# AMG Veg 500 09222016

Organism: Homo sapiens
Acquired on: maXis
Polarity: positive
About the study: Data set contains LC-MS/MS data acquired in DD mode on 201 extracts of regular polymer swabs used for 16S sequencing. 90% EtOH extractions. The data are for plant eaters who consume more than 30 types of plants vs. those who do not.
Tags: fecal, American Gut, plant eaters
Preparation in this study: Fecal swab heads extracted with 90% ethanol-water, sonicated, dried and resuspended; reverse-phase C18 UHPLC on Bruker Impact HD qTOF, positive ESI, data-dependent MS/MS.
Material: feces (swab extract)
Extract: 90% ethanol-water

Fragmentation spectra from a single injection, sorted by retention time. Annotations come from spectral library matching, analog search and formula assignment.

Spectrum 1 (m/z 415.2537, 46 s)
415.253 (20, C18H39O10+ (precursor)), 371.229 (4), 327.203 (3), 221.138 (7, C10H21O5+), 177.112 (41, C8H17O4+), 134.089 (7), 133.085 (96, C6H13O3+), 107.071 (4, C4H11O3+), 90.063 (4), 89.059 (100, C4H9O2+), 87.043 (5)
Result: The ion is C18H39O10+. Likely class: Organooxygen compounds. (p = 0.99)

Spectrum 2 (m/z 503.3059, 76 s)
503.303 (13, C22H47O12+ (precursor)), 459.280 (5), 283.173 (3), 239.151 (3), 221.135 (7), 178.113 (4), 177.111 (39, C8H17O4+ (piece *CCOCCOCCOCCO)), 134.088 (8), 133.085 (100, C6H13O3+ (piece *CCOCCOCCO)), 131.070 (4, C6H11O3+), 107.070 (3, C4H11O3+ (piece *OCCOCCO)), 90.064 (3), 89.059 (93, C4H9O2+ (piece *CCOCCO)), 87.043 (5, C4H7O2+)
Result: undecaethylene glycol, C22H46O12, [M+H]+, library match (level 2). SMILES OCCOCCOCCOCCOCCOCCOCCOCCOCCOCCOCCO. Belongs to Organic oxygen compounds / Organooxygen compounds.

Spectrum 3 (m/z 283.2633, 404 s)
265.252 (39, C18H33O+), 247.243 (100, C18H31+), 181.157 (35), 177.163 (28), 167.145 (32), 149.133 (50, C11H17+), 139.110 (28), 135.117 (32, C10H15+), 125.096 (28, C8H13O+), 121.102 (35, C9H13+), 115.073 (26), 97.101 (49, C7H13+), 97.064 (39), 95.084 (42), 93.070 (33, C7H9+), 85.101 (31, C6H13+), 83.085 (61, C6H11+), 81.069 (36, C6H9+)
Result: The ion is C18H35O2+. May be an in-source fragment. (p = 1.00)

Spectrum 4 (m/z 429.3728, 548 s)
429.372 (95, C29H49O2+ (precursor)), 303.232 (3), 289.217 (3), 233.152 (4), 219.138 (6, C14H19O2+), 205.122 (10, C13H17O2+), 191.107 (7, C12H15O2+), 177.091 (9, C11H13O2+), 166.094 (7), 165.091 (100, C10H13O2+), 164.083 (15, C10H12O2+•), 163.111 (12, C11H15O+), 149.096 (8, C10H13O+), 137.096 (6, C9H13O+), 136.088 (4)
Result: Likely formula C29H48O2 ([M+H]+, ion C29H49O2+). Likely class: Prenol lipids. (p = 0.73).
Chance of each structure for C29H48O2 [M+H]+: 30% C=C(C)CCCC(C)CCCC(C)CCCC1(C)CCc2c(C)c(O)c(C)c(C)c2O1; 3% C=C(C)C(CCC(C)CCCC(C)C)CCC1(C)CCc2c(C)c(O)c(C)c(C)c2O1; 67% something else

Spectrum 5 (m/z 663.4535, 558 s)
663.453 (100, C42H64O4P+ (precursor)), 609.393 (6), 608.395 (32), 607.390 (83, C38H56O4P+), 552.328 (11), 551.329 (31, C34H48O4P+), 497.270 (4), 496.269 (26), 495.265 (87, C30H40O4P+), 440.207 (25), 439.203 (93, C26H32O4P+), 384.144 (11), 383.140 (60, C22H24O4P+), 328.081 (12), 327.077 (51, C18H16O4P+), 307.108 (7), 251.047 (21), 147.116 (5)
Result: C42H63O4P, seen as [M+H]+. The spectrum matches Tris(2,4-di-tert-butylphenyl)phosphate, c1cc(C(C)(C)C)cc(C(C)(C)C)c1OP(=O)(Oc1ccc(C(C)(C)C)cc1C(C)(C)C)Oc1ccc(C(C)(C)C)cc1C(C)(C)C (MSI level 2).

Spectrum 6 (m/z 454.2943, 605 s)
363.898 (4), 338.202 (3), 314.280 (6), 313.273 (100, C19H37O3+), 311.259 (10, C19H35O3+), 239.231 (7), 162.134 (4), 111.045 (4), 95.086 (4)
Result: Fragments are those of a lysophosphatidylethanolamine. Mass fits LPE 16:0, C21H44NO7P, as [M+H]+.
